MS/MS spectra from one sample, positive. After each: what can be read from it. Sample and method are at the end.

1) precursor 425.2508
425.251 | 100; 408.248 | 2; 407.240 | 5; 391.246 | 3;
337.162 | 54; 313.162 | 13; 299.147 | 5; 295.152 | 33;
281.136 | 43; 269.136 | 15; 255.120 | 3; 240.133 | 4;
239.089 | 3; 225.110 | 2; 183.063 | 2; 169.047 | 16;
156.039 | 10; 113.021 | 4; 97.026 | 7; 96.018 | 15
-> Likely formula C21H38O7 ([M+Na]+, ion C21H38NaO7+). RT = 167 s.
Peak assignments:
425.251 = C21H38NaO7+ precursor
407.240 = C21H36NaO6+ loss of H2O
337.162 = C16H26NaO6+ loss of C5H12O
313.162 = C14H26NaO6+
299.147 = C13H24NaO6+
295.152 = C14H24NaO5+
281.136 = C13H22NaO5+
269.136 = C12H22NaO5+
255.120 = C11H20NaO5+
239.089 = C10H16NaO5+
225.110 = C10H18NaO4+
183.063 = C7H12NaO4+
169.047 = C6H10NaO4+
113.021 = C3H6NaO3+
97.026 = C3H6NaO2+

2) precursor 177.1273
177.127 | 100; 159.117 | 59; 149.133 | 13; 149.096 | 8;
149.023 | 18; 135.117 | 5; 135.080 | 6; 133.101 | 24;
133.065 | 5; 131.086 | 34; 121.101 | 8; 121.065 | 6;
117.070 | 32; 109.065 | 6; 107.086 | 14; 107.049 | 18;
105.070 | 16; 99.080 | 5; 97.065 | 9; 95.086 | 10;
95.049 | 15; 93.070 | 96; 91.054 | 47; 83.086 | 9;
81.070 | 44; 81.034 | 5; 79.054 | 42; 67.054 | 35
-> The ion is C12H17O+. RT = 167 s.
Peak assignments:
177.127 = C12H17O+ precursor
159.117 = C12H15+ loss of H2O
149.133 = C11H17+ loss of CO
149.096 = C10H13O+ loss of C2H4
135.117 = C10H15+ loss of C2H2O
135.080 = C9H11O+ loss of C3H6
133.101 = C10H13+ loss of C2H4O
133.065 = C9H9O+ loss of C3H8
131.086 = C10H11+ loss of C2H6O
121.101 = C9H13+ loss of C3H4O
121.065 = C8H9O+ loss of C4H8
117.070 = C9H9+ loss of C3H8O
109.065 = C7H9O+ loss of C5H8
107.086 = C8H11+ loss of C4H6O
107.049 = C7H7O+ loss of C5H10
105.070 = C8H9+ loss of C4H8O
99.080 = C6H11O+ loss of C6H6
97.065 = C6H9O+ loss of C6H8
95.086 = C7H11+ loss of C5H6O
95.049 = C6H7O+ loss of C6H10
93.070 = C7H9+ loss of C5H8O
91.054 = C7H7+ loss of C5H10O
83.086 = C6H11+ loss of C6H6O
81.070 = C6H9+ loss of C6H8O
81.034 = C5H5O+ loss of C7H12
79.054 = C6H7+ loss of C6H10O
67.054 = C5H7+

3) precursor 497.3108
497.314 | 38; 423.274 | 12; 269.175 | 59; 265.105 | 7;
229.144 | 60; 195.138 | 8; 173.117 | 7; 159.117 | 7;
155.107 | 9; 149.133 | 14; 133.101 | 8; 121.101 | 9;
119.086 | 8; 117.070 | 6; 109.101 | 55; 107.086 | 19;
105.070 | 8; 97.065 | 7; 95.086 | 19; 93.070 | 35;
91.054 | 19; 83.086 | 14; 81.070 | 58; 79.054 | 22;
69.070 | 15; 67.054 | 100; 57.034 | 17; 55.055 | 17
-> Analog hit: 10-Gingerol | CCCCCCCCCC(O)CC(=O)CCc1ccc(O)c(OC)c1 | [M+H]+ | delta +146.0579 | +C6H10O4. Likely C27H44O8, observed as [M+H]+. Treat the relationship as a lead only. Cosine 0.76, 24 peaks. RT = 167 s.
Peak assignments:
497.314 = C27H45O8+ precursor
269.175 = C15H25O4+
229.144 = C12H21O4+
149.133 = C11H17+
133.101 = C10H13+
121.101 = C9H13+
119.086 = C9H11+
109.101 = C8H13+
107.086 = C8H11+
105.070 = C8H9+
97.065 = C6H9O+
95.086 = C7H11+
93.070 = C7H9+
91.054 = C7H7+
83.086 = C6H11+
81.070 = C6H9+
79.054 = C6H7+
69.070 = C5H9+
67.054 = C5H7+
57.034 = C3H5O+
55.055 = C4H7+

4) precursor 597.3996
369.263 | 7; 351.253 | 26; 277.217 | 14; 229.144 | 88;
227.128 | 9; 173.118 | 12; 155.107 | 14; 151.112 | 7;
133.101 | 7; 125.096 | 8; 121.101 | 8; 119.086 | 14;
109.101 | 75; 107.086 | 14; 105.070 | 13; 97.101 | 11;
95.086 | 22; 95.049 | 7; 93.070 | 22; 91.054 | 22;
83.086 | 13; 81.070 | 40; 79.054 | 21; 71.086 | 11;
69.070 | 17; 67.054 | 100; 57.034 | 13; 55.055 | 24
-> The ion is C33H57O9+. RT = 167 s.
Peak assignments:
369.263 = C21H37O5+
351.253 = C21H35O4+
277.217 = C18H29O2+
229.144 = C12H21O4+
227.128 = C12H19O4+
173.118 = C9H17O3+
155.107 = C9H15O2+
151.112 = C10H15O+
133.101 = C10H13+
125.096 = C8H13O+
121.101 = C9H13+
119.086 = C9H11+
109.101 = C8H13+
107.086 = C8H11+
105.070 = C8H9+
97.101 = C7H13+
95.086 = C7H11+
95.049 = C6H7O+
93.070 = C7H9+
91.054 = C7H7+
83.086 = C6H11+
81.070 = C6H9+
79.054 = C6H7+
71.086 = C5H11+
69.070 = C5H9+
67.054 = C5H7+
57.034 = C3H5O+
55.055 = C4H7+

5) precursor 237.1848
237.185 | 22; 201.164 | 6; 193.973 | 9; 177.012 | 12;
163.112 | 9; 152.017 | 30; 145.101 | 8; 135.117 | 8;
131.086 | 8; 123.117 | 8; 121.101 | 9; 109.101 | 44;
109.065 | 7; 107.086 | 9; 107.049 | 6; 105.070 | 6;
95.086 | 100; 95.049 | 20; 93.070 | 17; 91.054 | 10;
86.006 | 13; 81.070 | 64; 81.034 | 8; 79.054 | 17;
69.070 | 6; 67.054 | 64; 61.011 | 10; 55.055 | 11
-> The ion is C15H25O2+. RT = 168 s.
Peak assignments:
237.185 = C15H25O2+ precursor
201.164 = C15H21+ loss of 2 H2O
163.112 = C11H15O+ loss of C4H10O
135.117 = C10H15+
123.117 = C9H15+
121.101 = C9H13+
109.101 = C8H13+
109.065 = C7H9O+
107.086 = C8H11+
107.049 = C7H7O+
105.070 = C8H9+
95.086 = C7H11+
95.049 = C6H7O+
93.070 = C7H9+
91.054 = C7H7+
81.070 = C6H9+
81.034 = C5H5O+
79.054 = C6H7+
69.070 = C5H9+
67.054 = C5H7+
55.055 = C4H7+

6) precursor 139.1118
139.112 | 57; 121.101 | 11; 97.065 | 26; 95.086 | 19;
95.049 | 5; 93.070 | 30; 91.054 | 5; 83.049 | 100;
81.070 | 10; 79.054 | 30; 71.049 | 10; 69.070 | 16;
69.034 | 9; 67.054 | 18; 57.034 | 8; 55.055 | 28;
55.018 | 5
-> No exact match. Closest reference: Perillaldehyde, C=C(C)C1CC=C(C=O)CC1 ([M+H]+ 151.1117), shifted by -12.0000 (-C). So [M+H]+ of C9H14O. Treat the relationship as a lead only. RT = 168 s.
Peak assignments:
139.112 = C9H15O+ precursor
121.101 = C9H13+ loss of H2O
97.065 = C6H9O+ loss of C3H6
95.086 = C7H11+ loss of C2H4O
95.049 = C6H7O+ loss of C3H8
93.070 = C7H9+ loss of C2H6O
91.054 = C7H7+ loss of C2H8O
83.049 = C5H7O+ loss of C4H8
81.070 = C6H9+ loss of C3H6O
79.054 = C6H7+ loss of C3H8O
71.049 = C4H7O+ loss of C5H8
69.070 = C5H9+ loss of C4H6O
69.034 = C4H5O+ loss of C5H10
67.054 = C5H7+ loss of C4H8O
57.034 = C3H5O+ loss of C6H10
55.055 = C4H7+ loss of C5H8O
55.018 = C3H3O+ loss of C6H12

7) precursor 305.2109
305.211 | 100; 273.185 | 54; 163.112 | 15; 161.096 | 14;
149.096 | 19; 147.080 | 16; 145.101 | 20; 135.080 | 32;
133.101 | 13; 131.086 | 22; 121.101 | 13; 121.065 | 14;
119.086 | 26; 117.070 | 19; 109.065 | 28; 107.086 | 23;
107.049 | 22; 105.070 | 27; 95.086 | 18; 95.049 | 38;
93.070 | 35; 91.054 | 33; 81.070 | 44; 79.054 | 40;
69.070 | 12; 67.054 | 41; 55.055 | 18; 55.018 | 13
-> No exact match. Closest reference: FA 18:3;O2 ([M+H-H2O]+ 293.2111), shifted by +12.0000 (+C). That gives C19H29O3+. Treat the relationship as a lead only. RT = 168 s.
Peak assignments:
305.211 = C19H29O3+ precursor
163.112 = C11H15O+
161.096 = C11H13O+
149.096 = C10H13O+
147.080 = C10H11O+
145.101 = C11H13+
135.080 = C9H11O+
133.101 = C10H13+
131.086 = C10H11+
121.101 = C9H13+
121.065 = C8H9O+
119.086 = C9H11+
117.070 = C9H9+
109.065 = C7H9O+
107.086 = C8H11+
107.049 = C7H7O+
105.070 = C8H9+
95.086 = C7H11+
95.049 = C6H7O+
93.070 = C7H9+
91.054 = C7H7+
81.070 = C6H9+
79.054 = C6H7+
69.070 = C5H9+
67.054 = C5H7+
55.055 = C4H7+
55.018 = C3H3O+

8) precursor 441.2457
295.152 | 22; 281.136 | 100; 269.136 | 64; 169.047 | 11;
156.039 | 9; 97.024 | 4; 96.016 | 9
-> Likely formula C21H38O8 ([M+Na]+, ion C21H38NaO8+). RT = 169 s.
Peak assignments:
295.152 = C14H24NaO5+
281.136 = C13H22NaO5+
269.136 = C12H22NaO5+
169.047 = C6H10NaO4+

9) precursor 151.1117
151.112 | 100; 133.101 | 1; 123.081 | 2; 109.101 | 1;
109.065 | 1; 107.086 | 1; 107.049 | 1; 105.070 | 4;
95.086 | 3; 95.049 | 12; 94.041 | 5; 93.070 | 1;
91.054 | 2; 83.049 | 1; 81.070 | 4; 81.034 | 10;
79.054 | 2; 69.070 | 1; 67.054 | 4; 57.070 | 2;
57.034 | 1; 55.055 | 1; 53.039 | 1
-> The ion is C10H15O+. RT = 169 s.
Peak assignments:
151.112 = C10H15O+ precursor
133.101 = C10H13+ loss of H2O
123.081 = C8H11O+ loss of C2H4
109.101 = C8H13+ loss of C2H2O
109.065 = C7H9O+ loss of C3H6
107.086 = C8H11+ loss of C2H4O
107.049 = C7H7O+ loss of C3H8
105.070 = C8H9+ loss of C2H6O
95.086 = C7H11+ loss of C3H4O
95.049 = C6H7O+ loss of C4H8
94.041 = C6H6O+•
93.070 = C7H9+ loss of C3H6O
91.054 = C7H7+ loss of C3H8O
83.049 = C5H7O+ loss of C5H8
81.070 = C6H9+ loss of C4H6O
81.034 = C5H5O+ loss of C5H10
79.054 = C6H7+ loss of C4H8O
69.070 = C5H9+ loss of C5H6O
67.054 = C5H7+ loss of C5H8O
57.070 = C4H9+ loss of C6H6O
57.034 = C3H5O+ loss of C7H10
55.055 = C4H7+ loss of C6H8O
53.039 = C4H5+ loss of C6H10O

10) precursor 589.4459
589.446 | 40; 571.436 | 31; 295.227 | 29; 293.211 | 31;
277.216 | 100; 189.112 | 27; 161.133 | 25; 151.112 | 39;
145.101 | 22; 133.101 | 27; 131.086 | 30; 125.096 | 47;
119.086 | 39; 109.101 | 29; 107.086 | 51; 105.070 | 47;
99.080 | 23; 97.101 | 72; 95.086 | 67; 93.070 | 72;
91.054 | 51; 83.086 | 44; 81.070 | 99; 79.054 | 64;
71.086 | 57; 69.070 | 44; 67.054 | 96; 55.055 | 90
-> The ion is C36H61O6+. RT = 170 s.
Peak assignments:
589.446 = C36H61O6+ precursor
571.436 = C36H59O5+ loss of H2O
295.227 = C18H31O3+
293.211 = C18H29O3+
277.216 = C18H29O2+
189.112 = C9H17O4+
161.133 = C12H17+
151.112 = C10H15O+
145.101 = C11H13+
133.101 = C10H13+
131.086 = C10H11+
125.096 = C8H13O+
119.086 = C9H11+
109.101 = C8H13+
107.086 = C8H11+
105.070 = C8H9+
99.080 = C6H11O+
97.101 = C7H13+
95.086 = C7H11+
93.070 = C7H9+
91.054 = C7H7+
83.086 = C6H11+
81.070 = C6H9+
79.054 = C6H7+
71.086 = C5H11+
69.070 = C5H9+
67.054 = C5H7+
55.055 = C4H7+

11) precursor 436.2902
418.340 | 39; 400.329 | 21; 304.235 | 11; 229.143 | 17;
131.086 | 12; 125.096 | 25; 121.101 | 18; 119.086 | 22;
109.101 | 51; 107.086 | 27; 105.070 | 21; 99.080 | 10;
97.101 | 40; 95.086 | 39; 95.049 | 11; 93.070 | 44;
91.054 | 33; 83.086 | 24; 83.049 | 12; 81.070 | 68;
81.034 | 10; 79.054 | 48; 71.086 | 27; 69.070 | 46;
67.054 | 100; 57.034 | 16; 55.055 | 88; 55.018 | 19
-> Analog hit: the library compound | CC(O)C=CC1C(C)C(OC2OC(CO)C(O)C(O)C2O)C(O)CC1(C)C | [M+NH4]+ | delta +28.0313 | +C2H4. That gives C21H38O8 ([M+NH4]+). The formula is firmer than the structure. RT = 170 s.
Peak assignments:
131.086 = C10H11+
125.096 = C8H13O+
121.101 = C9H13+
119.086 = C9H11+
109.101 = C8H13+
107.086 = C8H11+
105.070 = C8H9+
99.080 = C6H11O+
97.101 = C7H13+
95.086 = C7H11+
95.049 = C6H7O+
93.070 = C7H9+
91.054 = C7H7+
83.086 = C6H11+
83.049 = C5H7O+
81.070 = C6H9+
81.034 = C5H5O+
79.054 = C6H7+
69.070 = C5H9+
67.054 = C5H7+
57.034 = C3H5O+
55.055 = C4H7+
55.018 = C3H3O+

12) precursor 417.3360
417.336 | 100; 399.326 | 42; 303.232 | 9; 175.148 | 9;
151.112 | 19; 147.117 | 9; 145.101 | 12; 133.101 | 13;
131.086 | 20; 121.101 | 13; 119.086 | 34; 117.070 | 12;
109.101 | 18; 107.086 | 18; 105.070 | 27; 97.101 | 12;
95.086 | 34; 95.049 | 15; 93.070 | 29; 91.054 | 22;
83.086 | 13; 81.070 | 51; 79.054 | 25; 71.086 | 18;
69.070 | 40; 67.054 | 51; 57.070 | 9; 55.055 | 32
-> The ion is C27H45O3+. RT = 171 s.
Peak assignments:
417.336 = C27H45O3+ precursor
399.326 = C27H43O2+ loss of H2O
303.232 = C20H31O2+
175.148 = C13H19+
151.112 = C10H15O+
147.117 = C11H15+
145.101 = C11H13+
133.101 = C10H13+
131.086 = C10H11+
121.101 = C9H13+
119.086 = C9H11+
117.070 = C9H9+
109.101 = C8H13+
107.086 = C8H11+
105.070 = C8H9+
97.101 = C7H13+
95.086 = C7H11+
95.049 = C6H7O+
93.070 = C7H9+
91.054 = C7H7+
83.086 = C6H11+
81.070 = C6H9+
79.054 = C6H7+
71.086 = C5H11+
69.070 = C5H9+
67.054 = C5H7+
57.070 = C4H9+
55.055 = C4H7+

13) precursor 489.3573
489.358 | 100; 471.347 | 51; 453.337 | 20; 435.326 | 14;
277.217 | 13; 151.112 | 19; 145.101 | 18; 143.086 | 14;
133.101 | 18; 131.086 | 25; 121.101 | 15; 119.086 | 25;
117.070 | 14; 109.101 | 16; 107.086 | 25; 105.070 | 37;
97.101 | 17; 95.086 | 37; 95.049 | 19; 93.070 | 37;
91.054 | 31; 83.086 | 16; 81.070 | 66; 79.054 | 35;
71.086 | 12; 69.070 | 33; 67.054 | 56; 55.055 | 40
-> The ion is C30H49O5+. RT = 171 s.
Peak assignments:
489.358 = C30H49O5+ precursor
471.347 = C30H47O4+ loss of H2O
453.337 = C30H45O3+ loss of 2 H2O
435.326 = C30H43O2+ loss of 3 H2O
277.217 = C18H29O2+
151.112 = C10H15O+
145.101 = C11H13+
143.086 = C11H11+
133.101 = C10H13+
131.086 = C10H11+
121.101 = C9H13+
119.086 = C9H11+
117.070 = C9H9+
109.101 = C8H13+
107.086 = C8H11+
105.070 = C8H9+
97.101 = C7H13+
95.086 = C7H11+
95.049 = C6H7O+
93.070 = C7H9+
91.054 = C7H7+
83.086 = C6H11+
81.070 = C6H9+
79.054 = C6H7+
71.086 = C5H11+
69.070 = C5H9+
67.054 = C5H7+
55.055 = C4H7+

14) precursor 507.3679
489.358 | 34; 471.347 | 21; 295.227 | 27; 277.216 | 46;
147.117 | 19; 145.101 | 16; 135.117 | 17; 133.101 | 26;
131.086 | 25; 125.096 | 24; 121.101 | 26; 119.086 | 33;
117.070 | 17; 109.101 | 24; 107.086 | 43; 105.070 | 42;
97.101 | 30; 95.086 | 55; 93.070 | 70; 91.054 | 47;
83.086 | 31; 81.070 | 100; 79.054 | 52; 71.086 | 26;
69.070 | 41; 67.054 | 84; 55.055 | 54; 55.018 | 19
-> The ion is C30H51O6+. RT = 171 s.
Peak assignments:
489.358 = C30H49O5+ loss of H2O
471.347 = C30H47O4+ loss of 2 H2O
295.227 = C18H31O3+
277.216 = C18H29O2+
147.117 = C11H15+
145.101 = C11H13+
135.117 = C10H15+
133.101 = C10H13+
131.086 = C10H11+
125.096 = C8H13O+
121.101 = C9H13+
119.086 = C9H11+
117.070 = C9H9+
109.101 = C8H13+
107.086 = C8H11+
105.070 = C8H9+
97.101 = C7H13+
95.086 = C7H11+
93.070 = C7H9+
91.054 = C7H7+
83.086 = C6H11+
81.070 = C6H9+
79.054 = C6H7+
71.086 = C5H11+
69.070 = C5H9+
67.054 = C5H7+
55.055 = C4H7+
55.018 = C3H3O+

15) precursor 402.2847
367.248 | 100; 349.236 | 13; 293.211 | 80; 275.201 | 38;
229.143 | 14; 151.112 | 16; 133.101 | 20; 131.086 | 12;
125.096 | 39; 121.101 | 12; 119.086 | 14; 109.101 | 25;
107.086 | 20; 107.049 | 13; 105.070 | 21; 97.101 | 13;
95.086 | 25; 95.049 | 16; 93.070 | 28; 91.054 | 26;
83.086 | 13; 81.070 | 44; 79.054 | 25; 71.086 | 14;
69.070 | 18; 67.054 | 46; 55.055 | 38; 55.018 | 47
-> Likely formula C21H36O6 ([M+NH4]+, ion C21H40NO6+). RT = 171 s.
Peak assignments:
367.248 = C21H35O5+ loss of H2O + NH3
349.236 = C21H33O4+ loss of 2 H2O + NH3
293.211 = C18H29O3+
275.201 = C18H27O2+
229.143 = C12H21O4+
151.112 = C10H15O+
133.101 = C10H13+
131.086 = C10H11+
125.096 = C8H13O+
121.101 = C9H13+
119.086 = C9H11+
109.101 = C8H13+
107.086 = C8H11+
107.049 = C7H7O+
105.070 = C8H9+
97.101 = C7H13+
95.086 = C7H11+
95.049 = C6H7O+
93.070 = C7H9+
91.054 = C7H7+
83.086 = C6H11+
81.070 = C6H9+
79.054 = C6H7+
71.086 = C5H11+
69.070 = C5H9+
67.054 = C5H7+
55.055 = C4H7+
55.018 = C3H3O+

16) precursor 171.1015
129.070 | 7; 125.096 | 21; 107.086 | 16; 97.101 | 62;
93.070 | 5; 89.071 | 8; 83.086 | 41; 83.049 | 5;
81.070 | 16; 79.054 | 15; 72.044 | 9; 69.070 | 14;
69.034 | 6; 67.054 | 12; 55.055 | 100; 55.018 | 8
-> The ion is C9H15O3+. RT = 172 s.
Peak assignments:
125.096 = C8H13O+ loss of CH2O2
107.086 = C8H11+ loss of CH2O2 + H2O
97.101 = C7H13+ loss of C2H2O3
93.070 = C7H9+ loss of C2H6O3
83.086 = C6H11+ loss of C3H4O3
83.049 = C5H7O+ loss of C4H8O2
81.070 = C6H9+ loss of C3H6O3
79.054 = C6H7+ loss of C3H8O3
69.070 = C5H9+
69.034 = C4H5O+
67.054 = C5H7+
55.055 = C4H7+
55.018 = C3H3O+

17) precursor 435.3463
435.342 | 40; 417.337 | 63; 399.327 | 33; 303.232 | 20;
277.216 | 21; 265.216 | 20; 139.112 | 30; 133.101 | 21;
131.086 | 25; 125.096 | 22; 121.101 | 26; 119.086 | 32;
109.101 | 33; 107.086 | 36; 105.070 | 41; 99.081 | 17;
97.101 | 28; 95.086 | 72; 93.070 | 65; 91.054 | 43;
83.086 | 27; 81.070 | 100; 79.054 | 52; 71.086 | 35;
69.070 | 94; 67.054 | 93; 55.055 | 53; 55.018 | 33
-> The ion is C27H47O4+. RT = 172 s.
Peak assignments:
435.342 = C27H47O4+ precursor
417.337 = C27H45O3+ loss of H2O
399.327 = C27H43O2+ loss of 2 H2O
303.232 = C20H31O2+
277.216 = C18H29O2+
265.216 = C17H29O2+
139.112 = C9H15O+
133.101 = C10H13+
131.086 = C10H11+
125.096 = C8H13O+
121.101 = C9H13+
119.086 = C9H11+
109.101 = C8H13+
107.086 = C8H11+
105.070 = C8H9+
99.081 = C6H11O+
97.101 = C7H13+
95.086 = C7H11+
93.070 = C7H9+
91.054 = C7H7+
83.086 = C6H11+
81.070 = C6H9+
79.054 = C6H7+
71.086 = C5H11+
69.070 = C5H9+
67.054 = C5H7+
55.055 = C4H7+
55.018 = C3H3O+

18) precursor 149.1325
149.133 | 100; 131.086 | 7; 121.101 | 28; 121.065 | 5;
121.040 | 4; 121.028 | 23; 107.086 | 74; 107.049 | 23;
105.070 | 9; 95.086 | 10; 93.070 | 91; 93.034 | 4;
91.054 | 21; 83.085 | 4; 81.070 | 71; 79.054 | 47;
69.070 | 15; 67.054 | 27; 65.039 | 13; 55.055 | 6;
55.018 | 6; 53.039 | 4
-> The ion is C11H17+. RT = 173 s.
Peak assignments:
149.133 = C11H17+ precursor
121.101 = C9H13+ loss of C2H4
107.086 = C8H11+ loss of C3H6
105.070 = C8H9+ loss of C3H8
95.086 = C7H11+ loss of C4H6
93.070 = C7H9+ loss of C4H8
91.054 = C7H7+ loss of C4H10
83.085 = C6H11+ loss of C5H6
81.070 = C6H9+ loss of C5H8
79.054 = C6H7+ loss of C5H10
69.070 = C5H9+ loss of C6H8
67.054 = C5H7+ loss of C6H10
65.039 = C5H5+ loss of C6H12
55.055 = C4H7+ loss of C7H10
53.039 = C4H5+ loss of C7H12

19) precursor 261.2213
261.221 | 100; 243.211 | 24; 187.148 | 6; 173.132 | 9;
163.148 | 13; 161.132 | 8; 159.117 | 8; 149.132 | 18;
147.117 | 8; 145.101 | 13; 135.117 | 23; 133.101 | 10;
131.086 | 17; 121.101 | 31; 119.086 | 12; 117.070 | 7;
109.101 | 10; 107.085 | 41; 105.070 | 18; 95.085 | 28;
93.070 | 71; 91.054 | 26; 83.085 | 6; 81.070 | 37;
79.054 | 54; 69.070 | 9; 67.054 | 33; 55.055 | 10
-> The ion is C18H29O+. RT = 173 s.
Peak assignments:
261.221 = C18H29O+ precursor
243.211 = C18H27+ loss of H2O
187.148 = C14H19+ loss of C4H10O
173.132 = C13H17+ loss of C5H12O
163.148 = C12H19+ loss of C6H10O
161.132 = C12H17+
159.117 = C12H15+
149.132 = C11H17+
147.117 = C11H15+
145.101 = C11H13+
135.117 = C10H15+
133.101 = C10H13+
131.086 = C10H11+
121.101 = C9H13+
119.086 = C9H11+
117.070 = C9H9+
109.101 = C8H13+
107.085 = C8H11+
105.070 = C8H9+
95.085 = C7H11+
93.070 = C7H9+
91.054 = C7H7+
83.085 = C6H11+
81.070 = C6H9+
79.054 = C6H7+
69.070 = C5H9+
67.054 = C5H7+
55.055 = C4H7+

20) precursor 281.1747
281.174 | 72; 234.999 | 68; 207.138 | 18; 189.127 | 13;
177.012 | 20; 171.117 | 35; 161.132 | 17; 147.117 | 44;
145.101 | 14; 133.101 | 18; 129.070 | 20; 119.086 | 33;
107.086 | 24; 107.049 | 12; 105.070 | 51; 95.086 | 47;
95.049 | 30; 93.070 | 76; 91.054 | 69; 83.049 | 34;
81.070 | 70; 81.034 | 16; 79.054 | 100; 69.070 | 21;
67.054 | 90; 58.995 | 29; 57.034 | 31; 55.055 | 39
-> The ion is C16H25O4+. RT = 174 s.
Peak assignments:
281.174 = C16H25O4+ precursor
207.138 = C13H19O2+ loss of C3H6O2
189.127 = C13H17O+ loss of C3H8O3
171.117 = C13H15+
161.132 = C12H17+
147.117 = C11H15+
145.101 = C11H13+
133.101 = C10H13+
129.070 = C10H9+
119.086 = C9H11+
107.086 = C8H11+
107.049 = C7H7O+
105.070 = C8H9+
95.086 = C7H11+
95.049 = C6H7O+
93.070 = C7H9+
91.054 = C7H7+
83.049 = C5H7O+
81.070 = C6H9+
81.034 = C5H5O+
79.054 = C6H7+
69.070 = C5H9+
67.054 = C5H7+
57.034 = C3H5O+
55.055 = C4H7+

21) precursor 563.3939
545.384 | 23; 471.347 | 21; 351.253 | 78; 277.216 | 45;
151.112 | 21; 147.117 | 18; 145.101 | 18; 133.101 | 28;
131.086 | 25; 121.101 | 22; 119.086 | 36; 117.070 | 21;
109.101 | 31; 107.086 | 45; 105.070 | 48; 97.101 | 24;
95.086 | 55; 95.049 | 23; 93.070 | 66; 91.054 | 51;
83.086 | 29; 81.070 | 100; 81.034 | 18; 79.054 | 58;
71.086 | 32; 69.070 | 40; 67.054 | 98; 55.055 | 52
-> The ion is C33H55O7+. RT = 175 s.
Peak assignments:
545.384 = C33H53O6+ loss of H2O
471.347 = C30H47O4+ loss of C3H8O3
351.253 = C21H35O4+
277.216 = C18H29O2+
151.112 = C10H15O+
147.117 = C11H15+
145.101 = C11H13+
133.101 = C10H13+
131.086 = C10H11+
121.101 = C9H13+
119.086 = C9H11+
117.070 = C9H9+
109.101 = C8H13+
107.086 = C8H11+
105.070 = C8H9+
97.101 = C7H13+
95.086 = C7H11+
95.049 = C6H7O+
93.070 = C7H9+
91.054 = C7H7+
83.086 = C6H11+
81.070 = C6H9+
81.034 = C5H5O+
79.054 = C6H7+
71.086 = C5H11+
69.070 = C5H9+
67.054 = C5H7+
55.055 = C4H7+

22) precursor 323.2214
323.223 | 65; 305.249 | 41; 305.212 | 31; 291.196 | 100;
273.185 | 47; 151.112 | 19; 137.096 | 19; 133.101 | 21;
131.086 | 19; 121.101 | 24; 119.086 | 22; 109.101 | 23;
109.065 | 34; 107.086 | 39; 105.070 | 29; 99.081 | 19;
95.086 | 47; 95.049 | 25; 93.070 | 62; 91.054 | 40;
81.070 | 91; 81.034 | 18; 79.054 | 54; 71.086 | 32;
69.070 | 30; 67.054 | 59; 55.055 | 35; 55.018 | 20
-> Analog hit: FA 18:3;O2 | [M+H-H2O]+ | delta +30.0106 | +CH2O. That gives C19H31O4+. The formula is firmer than the structure. RT = 176 s.
Peak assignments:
323.223 = C19H31O4+ precursor
305.212 = C19H29O3+ loss of H2O
151.112 = C10H15O+
137.096 = C9H13O+
133.101 = C10H13+
131.086 = C10H11+
121.101 = C9H13+
119.086 = C9H11+
109.101 = C8H13+
109.065 = C7H9O+
107.086 = C8H11+
105.070 = C8H9+
99.081 = C6H11O+
95.086 = C7H11+
95.049 = C6H7O+
93.070 = C7H9+
91.054 = C7H7+
81.070 = C6H9+
81.034 = C5H5O+
79.054 = C6H7+
69.070 = C5H9+
67.054 = C5H7+
55.055 = C4H7+
55.018 = C3H3O+

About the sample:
Sample origin: Mus musculus
Acquired on: Q Exactive
Preparation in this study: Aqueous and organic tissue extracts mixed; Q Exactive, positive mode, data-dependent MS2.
Method: Q Exactive, positive mode, ddMS2
Material: oesophagus tissue
Extract: aqueous and organic extracts mixed
Project: Mice GIMap Oesophagus Positive
Repository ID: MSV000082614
